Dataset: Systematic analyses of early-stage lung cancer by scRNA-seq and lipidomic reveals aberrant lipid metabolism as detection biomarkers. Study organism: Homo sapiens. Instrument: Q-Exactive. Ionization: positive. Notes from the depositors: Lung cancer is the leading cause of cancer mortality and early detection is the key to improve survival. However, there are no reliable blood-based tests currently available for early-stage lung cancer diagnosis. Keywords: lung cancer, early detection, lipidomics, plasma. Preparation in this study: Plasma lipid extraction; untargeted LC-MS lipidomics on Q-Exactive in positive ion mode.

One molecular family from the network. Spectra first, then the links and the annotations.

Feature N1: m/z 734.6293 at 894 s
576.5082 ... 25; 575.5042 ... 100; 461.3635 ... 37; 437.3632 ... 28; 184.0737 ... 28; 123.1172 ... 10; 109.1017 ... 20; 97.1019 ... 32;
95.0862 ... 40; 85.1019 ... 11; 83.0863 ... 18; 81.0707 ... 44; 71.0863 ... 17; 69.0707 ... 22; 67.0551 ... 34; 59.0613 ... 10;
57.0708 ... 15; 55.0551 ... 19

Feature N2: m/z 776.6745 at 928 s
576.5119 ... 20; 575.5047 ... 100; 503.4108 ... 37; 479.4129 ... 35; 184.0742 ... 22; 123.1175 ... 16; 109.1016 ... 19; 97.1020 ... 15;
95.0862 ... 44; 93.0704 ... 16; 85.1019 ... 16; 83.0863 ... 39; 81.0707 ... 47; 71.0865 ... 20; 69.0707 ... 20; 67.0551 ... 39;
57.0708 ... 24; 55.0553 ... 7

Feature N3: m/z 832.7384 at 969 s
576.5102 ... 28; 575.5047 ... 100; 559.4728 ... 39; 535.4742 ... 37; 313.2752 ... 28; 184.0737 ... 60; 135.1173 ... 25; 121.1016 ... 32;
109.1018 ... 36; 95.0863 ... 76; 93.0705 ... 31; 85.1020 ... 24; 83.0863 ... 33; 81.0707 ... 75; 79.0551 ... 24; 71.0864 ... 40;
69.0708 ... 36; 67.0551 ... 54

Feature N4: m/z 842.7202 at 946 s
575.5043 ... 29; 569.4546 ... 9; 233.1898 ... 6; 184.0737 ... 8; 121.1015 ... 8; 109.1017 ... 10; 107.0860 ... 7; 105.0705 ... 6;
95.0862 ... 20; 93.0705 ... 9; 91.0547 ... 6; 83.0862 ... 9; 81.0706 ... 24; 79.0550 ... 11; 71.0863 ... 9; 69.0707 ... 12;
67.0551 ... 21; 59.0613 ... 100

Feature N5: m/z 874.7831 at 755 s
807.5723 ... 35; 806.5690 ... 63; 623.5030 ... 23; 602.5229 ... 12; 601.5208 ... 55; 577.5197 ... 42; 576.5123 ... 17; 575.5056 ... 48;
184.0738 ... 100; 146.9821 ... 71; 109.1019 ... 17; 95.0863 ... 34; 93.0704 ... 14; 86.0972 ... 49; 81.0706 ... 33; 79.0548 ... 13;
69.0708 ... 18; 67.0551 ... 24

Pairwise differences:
N2 vs N1: delta m/z 42.0452, +C3H6
N5 vs N2: delta m/z 98.1086, +C7H14
N3 vs N1: delta m/z 98.1091, +C7H14
N4 vs N1: delta m/z 108.0909, +C8H12

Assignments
N2: Lipid: TG 45:3 (C48H86O6, [M+NH4]+).
N1: [M+NH4]+ of TG 42:3, C45H80O6 (rule-based lipid annotation).
N5: Level 4: C55H104NO6+.
N3: Level 3: TG 49:3 | C52H94O6 | [M+NH4]+.
N4: [M+NH4]+ of TG 50:5, C53H92O6 (rule-based lipid annotation).
